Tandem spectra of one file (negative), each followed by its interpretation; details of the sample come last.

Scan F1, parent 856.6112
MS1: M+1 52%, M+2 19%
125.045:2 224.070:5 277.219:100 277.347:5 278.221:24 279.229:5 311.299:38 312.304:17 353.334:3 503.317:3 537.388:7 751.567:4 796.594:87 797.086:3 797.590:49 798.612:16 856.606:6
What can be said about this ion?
phosphatidylcholine; PC 18:3_20:0; C46H86NO8P; [M+HCOO]-. Observed at 292 s. Collision energy 20.
Peaks: m/z 277.219 C18H29O2- | m/z 311.299 C20H39O2- | m/z 856.606 C47H87NO10P- (precursor)

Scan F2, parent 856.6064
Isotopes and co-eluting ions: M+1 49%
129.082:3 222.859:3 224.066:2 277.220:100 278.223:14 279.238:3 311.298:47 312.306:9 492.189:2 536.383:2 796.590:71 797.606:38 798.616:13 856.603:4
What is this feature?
Level 3: PC 18:3_20:0 | C46H86NO8P | [M+HCOO]-. Observed at 293 s. Collision energy 20.
Peaks: m/z 277.220 C18H29O2- | m/z 311.298 C20H39O2- | m/z 796.590 C45H83NO8P- (loss of C2H4O2) | m/z 797.606 C46H86O8P- (loss of CHNO2) | m/z 856.603 C47H87NO10P- (precursor)

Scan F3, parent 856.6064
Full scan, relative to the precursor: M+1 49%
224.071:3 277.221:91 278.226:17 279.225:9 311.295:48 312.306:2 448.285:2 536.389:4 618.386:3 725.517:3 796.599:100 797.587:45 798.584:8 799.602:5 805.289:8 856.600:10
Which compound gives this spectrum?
[M+HCOO]- of PC 18:3_20:0, C46H86NO8P (rule-based lipid annotation). Chain lengths come from the fragments; sn-positions and double-bond positions are open. Observed at 293 s. Collision energy 20.
Peaks: m/z 277.221 C18H29O2- | m/z 311.295 C20H39O2- | m/z 536.389 C31H55NO4P- | m/z 856.600 C47H87NO10P- (precursor)

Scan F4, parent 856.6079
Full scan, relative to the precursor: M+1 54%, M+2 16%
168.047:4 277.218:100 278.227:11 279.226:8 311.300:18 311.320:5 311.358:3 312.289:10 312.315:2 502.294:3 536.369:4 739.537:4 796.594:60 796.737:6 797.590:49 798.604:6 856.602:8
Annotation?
Lipid: PC 18:3_20:0 (C46H86NO8P, [M+HCOO]-). Observed at 294 s. Collision energy 20.
Peaks: m/z 168.047 C11H6NO- | m/z 277.218 C18H29O2- | m/z 312.289 C19H38NO2- | m/z 856.602 C47H87NO10P- (precursor)

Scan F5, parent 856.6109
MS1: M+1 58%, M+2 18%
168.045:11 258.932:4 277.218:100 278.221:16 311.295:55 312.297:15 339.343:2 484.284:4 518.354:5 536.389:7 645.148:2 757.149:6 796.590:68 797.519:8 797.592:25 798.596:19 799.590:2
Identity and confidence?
PC 18:3_20:0, C46H86NO8P, [M+HCOO]-; phosphatidylcholine by its class-specific fragments. Observed at 295 s. Collision energy 20.
Peaks: m/z 277.218 C18H29O2- | m/z 311.295 C20H39O2- | m/z 536.389 C31H55NO4P- | m/z 796.590 C45H83NO8P- (loss of C2H4O2) | m/z 798.596 C45H85NO8P- (loss of C2H2O2)

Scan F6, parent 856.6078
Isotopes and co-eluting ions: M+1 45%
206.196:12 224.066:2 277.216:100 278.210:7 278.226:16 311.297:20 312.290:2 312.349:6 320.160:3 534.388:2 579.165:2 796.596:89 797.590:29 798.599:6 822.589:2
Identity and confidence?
Lipid: PC 18:3_20:0 (C46H86NO8P, [M+HCOO]-). Observed at 296 s. Collision energy 20.
Peaks: m/z 277.216 C18H29O2- | m/z 311.297 C20H39O2- | m/z 798.599 C45H85NO8P- (loss of C2H2O2)

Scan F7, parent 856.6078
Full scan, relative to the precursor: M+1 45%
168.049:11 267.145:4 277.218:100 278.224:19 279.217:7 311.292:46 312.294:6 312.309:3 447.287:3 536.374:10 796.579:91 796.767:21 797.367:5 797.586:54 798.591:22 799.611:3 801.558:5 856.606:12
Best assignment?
Lipid: PC 18:3_20:0 (C46H86NO8P, [M+HCOO]-). Observed at 296 s. Collision energy 20.
Peaks: m/z 277.218 C18H29O2- | m/z 279.217 C14H31O5- | m/z 311.292 C20H39O2- | m/z 536.374 C27H55NO7P- | m/z 796.579 C45H83NO8P- (loss of C2H4O2) | m/z 801.558 C44H82O10P- (loss of C3H5N) | m/z 856.606 C47H87NO10P- (precursor)

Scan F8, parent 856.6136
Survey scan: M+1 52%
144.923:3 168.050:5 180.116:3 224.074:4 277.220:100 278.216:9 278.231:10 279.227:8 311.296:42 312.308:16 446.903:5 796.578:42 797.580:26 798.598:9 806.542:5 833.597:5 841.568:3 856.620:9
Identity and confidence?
Head-group and chain ions give phosphatidylcholine: PC 18:3_20:0, C46H86NO8P, [M+HCOO]-. Observed at 296 s. Collision energy 20.
Peaks: m/z 168.050 C4H10NO6- | m/z 224.074 C14H10NO2- | m/z 277.220 C18H29O2- | m/z 278.231 C14H32NO4- | m/z 311.296 C20H39O2- | m/z 796.578 C45H83NO8P- (loss of C2H4O2) | m/z 797.580 C45H82O9P- (loss of C2H5NO) | m/z 798.598 C45H85NO8P- (loss of C2H2O2)

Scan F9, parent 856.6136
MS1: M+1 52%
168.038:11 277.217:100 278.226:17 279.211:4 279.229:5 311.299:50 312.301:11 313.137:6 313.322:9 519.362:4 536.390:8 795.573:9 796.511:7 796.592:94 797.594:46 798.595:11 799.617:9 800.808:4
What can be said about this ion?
Head-group and chain ions give phosphatidylcholine: PC 18:3_20:0, C46H86NO8P, [M+HCOO]-. Observed at 297 s. Collision energy 20.
Peaks: m/z 277.217 C18H29O2- | m/z 311.299 C20H39O2- | m/z 798.595 C45H85NO8P- (loss of C2H2O2)

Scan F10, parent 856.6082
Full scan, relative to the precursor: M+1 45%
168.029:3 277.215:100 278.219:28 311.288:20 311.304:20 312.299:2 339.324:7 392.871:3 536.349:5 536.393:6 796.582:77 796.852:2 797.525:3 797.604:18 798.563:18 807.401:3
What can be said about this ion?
Likely formula C46H86NO8P ([M+HCOO]-, ion C47H87NO10P-). Class: Glycerophospholipids. Observed at 297 s. Collision energy 20.
Peaks: m/z 277.215 C18H29O2- | m/z 339.324 C22H43O2- | m/z 796.582 C45H83NO8P- (loss of C2H4O2) | m/z 797.604 C46H86O8P- (loss of CHNO2) | m/z 798.563 C44H81NO9P- (loss of C3H6O)

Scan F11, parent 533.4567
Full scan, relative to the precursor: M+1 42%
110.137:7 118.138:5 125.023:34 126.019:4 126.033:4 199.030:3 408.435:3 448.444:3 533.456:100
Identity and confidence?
Unassigned. Observed at 305 s. Collision energy 20.

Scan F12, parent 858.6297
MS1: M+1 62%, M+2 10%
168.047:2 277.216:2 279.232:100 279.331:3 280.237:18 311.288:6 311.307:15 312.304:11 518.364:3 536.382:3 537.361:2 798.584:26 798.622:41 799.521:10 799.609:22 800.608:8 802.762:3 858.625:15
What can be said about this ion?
Lipid PC 38:2 (C46H88NO8P, [M+HCOO]-); chains and positions are not fixed. Observed at 306 s. Collision energy 20.
Peaks: m/z 279.232 C18H31O2- | m/z 858.625 C47H89NO10P- (precursor)

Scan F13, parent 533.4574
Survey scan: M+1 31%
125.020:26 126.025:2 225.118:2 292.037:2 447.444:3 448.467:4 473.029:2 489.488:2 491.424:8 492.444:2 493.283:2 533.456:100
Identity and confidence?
Unknown. Observed at 306 s. Collision energy 20.

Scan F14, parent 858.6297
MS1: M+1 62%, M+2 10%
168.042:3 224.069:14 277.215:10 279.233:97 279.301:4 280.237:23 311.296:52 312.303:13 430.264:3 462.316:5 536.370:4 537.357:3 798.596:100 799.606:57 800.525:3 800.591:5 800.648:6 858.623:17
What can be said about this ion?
Head-group and chain ions give phosphatidylcholine: PC 18:2_20:0, C46H88NO8P, [M+HCOO]-. Observed at 306 s. Collision energy 20.
Peaks: m/z 224.069 C7H15NO5P- | m/z 277.215 C18H29O2- | m/z 279.233 C18H31O2- | m/z 311.296 C20H39O2- | m/z 536.370 C27H55NO7P- | m/z 798.596 C45H85NO8P- (loss of C2H4O2) | m/z 858.623 C47H89NO10P- (precursor)

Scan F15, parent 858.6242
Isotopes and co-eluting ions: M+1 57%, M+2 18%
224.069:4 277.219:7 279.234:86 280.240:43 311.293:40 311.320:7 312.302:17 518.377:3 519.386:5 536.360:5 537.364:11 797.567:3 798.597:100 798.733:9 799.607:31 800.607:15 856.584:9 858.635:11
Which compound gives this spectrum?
PC 18:2_20:0, C46H88NO8P, [M+HCOO]-; phosphatidylcholine by its class-specific fragments. Observed at 307 s. Collision energy 20.
Peaks: m/z 277.219 C18H29O2- | m/z 279.234 C18H31O2- | m/z 311.293 C20H39O2- | m/z 536.360 C30H50NO7- | m/z 798.597 C45H85NO8P- (loss of C2H4O2)

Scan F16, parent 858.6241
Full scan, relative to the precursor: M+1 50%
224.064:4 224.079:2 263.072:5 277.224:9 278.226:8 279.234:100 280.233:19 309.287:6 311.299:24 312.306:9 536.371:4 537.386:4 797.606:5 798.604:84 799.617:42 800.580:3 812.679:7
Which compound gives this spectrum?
PC 18:2_20:0, C46H88NO8P, [M+HCOO]-; phosphatidylcholine by its class-specific fragments. Observed at 308 s. Collision energy 20.
Peaks: m/z 279.234 C18H31O2- | m/z 311.299 C20H39O2- | m/z 536.371 C27H55NO7P- | m/z 797.606 C46H86O8P- (loss of CH3NO2) | m/z 798.604 C45H85NO8P- (loss of C2H4O2) | m/z 799.617 C46H88O8P- (loss of CHNO2)

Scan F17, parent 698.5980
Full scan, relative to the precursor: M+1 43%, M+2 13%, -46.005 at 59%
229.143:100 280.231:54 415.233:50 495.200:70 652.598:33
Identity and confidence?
Ion formula C41H80NO7-; adduct and structure open. Class: Sphingolipids. This ion alone may not settle the call. Observed at 310 s. Collision energy 20.
Peaks: m/z 229.143 C12H21O4- | m/z 280.231 C17H30NO2-

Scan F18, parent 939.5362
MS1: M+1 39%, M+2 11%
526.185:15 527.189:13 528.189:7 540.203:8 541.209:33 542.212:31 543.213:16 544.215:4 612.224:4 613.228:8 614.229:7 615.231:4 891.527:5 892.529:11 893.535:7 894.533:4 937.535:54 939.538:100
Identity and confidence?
No annotation. Observed at 312 s. Collision energy 20.

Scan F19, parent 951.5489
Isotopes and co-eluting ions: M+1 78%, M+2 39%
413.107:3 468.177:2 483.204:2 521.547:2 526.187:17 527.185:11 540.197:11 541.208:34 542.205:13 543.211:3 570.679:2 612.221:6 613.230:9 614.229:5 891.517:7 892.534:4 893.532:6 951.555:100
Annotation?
No confident match or formula. Observed at 313 s. Collision energy 20.

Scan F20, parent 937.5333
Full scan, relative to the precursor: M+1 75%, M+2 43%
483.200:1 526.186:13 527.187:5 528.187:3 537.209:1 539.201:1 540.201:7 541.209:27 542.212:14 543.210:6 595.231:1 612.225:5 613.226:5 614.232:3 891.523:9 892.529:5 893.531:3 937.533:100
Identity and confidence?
Unknown. Observed at 316 s. Collision energy 20.

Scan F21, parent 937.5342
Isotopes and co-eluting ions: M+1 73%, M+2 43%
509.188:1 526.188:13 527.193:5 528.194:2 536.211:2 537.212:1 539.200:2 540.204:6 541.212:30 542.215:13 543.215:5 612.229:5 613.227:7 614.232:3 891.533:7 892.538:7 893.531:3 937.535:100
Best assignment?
Unassigned. Observed at 317 s. Collision energy 20.

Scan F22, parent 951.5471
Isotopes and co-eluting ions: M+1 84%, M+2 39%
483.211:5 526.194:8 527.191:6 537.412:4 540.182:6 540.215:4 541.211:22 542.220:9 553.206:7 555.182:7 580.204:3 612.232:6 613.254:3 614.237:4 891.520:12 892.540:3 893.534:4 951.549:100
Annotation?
Unassigned. Observed at 317 s. Collision energy 20.

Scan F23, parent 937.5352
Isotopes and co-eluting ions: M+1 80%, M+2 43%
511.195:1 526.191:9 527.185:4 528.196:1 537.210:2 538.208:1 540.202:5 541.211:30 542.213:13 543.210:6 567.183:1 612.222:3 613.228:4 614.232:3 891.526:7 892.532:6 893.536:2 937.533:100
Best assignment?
No confident match or formula. Observed at 319 s. Collision energy 20.

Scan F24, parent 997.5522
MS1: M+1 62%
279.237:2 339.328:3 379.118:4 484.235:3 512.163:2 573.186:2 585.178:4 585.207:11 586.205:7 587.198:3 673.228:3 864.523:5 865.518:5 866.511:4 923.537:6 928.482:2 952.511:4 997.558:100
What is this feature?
Unknown. Observed at 322 s. Collision energy 20.

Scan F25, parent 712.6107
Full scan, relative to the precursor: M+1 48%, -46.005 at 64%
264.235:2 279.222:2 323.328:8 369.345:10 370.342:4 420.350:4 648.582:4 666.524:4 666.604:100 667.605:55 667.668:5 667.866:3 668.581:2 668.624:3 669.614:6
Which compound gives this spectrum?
Ion formula C42H82NO7-; adduct and structure open. Observed at 324 s. Collision energy 20.
Peaks: m/z 666.604 C41H80NO5- (loss of CH2O2)

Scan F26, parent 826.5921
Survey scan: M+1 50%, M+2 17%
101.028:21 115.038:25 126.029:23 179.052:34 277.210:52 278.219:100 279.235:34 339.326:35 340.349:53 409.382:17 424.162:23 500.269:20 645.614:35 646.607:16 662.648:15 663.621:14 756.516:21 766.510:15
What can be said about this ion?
Unassigned. Observed at 327 s. Collision energy 20.

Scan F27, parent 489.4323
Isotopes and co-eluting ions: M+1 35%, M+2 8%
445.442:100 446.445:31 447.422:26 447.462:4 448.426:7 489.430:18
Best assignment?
Likely formula C32H58O3 ([M-H]-, ion C32H57O3-). Observed at 329 s. Collision energy 20.
Peaks: m/z 445.442 C31H57O- (loss of CO2) | m/z 447.422 C30H55O2- (loss of C2H2O) | m/z 489.430 C32H57O3- (precursor)
Ranked candidates for C32H58O3 [M-H]-: CCCCCCCCCCCCCCCCCCCCCCCCCCCc1cc(O)cc(=O)o1 (in silico) 0.15 | isotenuifolide, C=C1OC(=O)C(=CCCCCCCCCCCCCCCCCCCCCCCCCCC)C1O 0.03 | none of these 0.82

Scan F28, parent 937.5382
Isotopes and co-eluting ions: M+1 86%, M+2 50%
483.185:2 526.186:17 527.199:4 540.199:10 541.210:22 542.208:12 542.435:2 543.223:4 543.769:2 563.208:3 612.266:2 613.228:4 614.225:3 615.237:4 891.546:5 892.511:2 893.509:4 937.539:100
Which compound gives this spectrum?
No confident match or formula. Observed at 329 s. Collision energy 20.

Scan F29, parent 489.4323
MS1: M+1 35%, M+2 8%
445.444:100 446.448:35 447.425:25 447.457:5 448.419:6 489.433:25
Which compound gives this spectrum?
Likely formula C32H58O3 ([M-H]-, ion C32H57O3-). Class: Pyrans. Observed at 329 s. Collision energy 20.
Peaks: m/z 445.444 C31H57O- (loss of CO2) | m/z 447.425 C30H55O2- (loss of C2H2O) | m/z 489.433 C32H57O3- (precursor)
Ranked candidates for C32H58O3 [M-H]-: CCCCCCCCCCCCCCCCCCCCCCCCCCCc1cc(O)cc(=O)o1 (in silico) 0.15 | isotenuifolide, C=C1OC(=O)C(=CCCCCCCCCCCCCCCCCCCCCCCCCCC)C1O 0.03 | none of these 0.82

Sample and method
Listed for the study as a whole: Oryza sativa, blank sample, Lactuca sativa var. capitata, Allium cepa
Acquired on: Waters Xevo G2 Q-Tof
Sample: tissue: leaf, stem; organism: Valerianella locusta; growth med: soil (promix and vermiculite)
Project: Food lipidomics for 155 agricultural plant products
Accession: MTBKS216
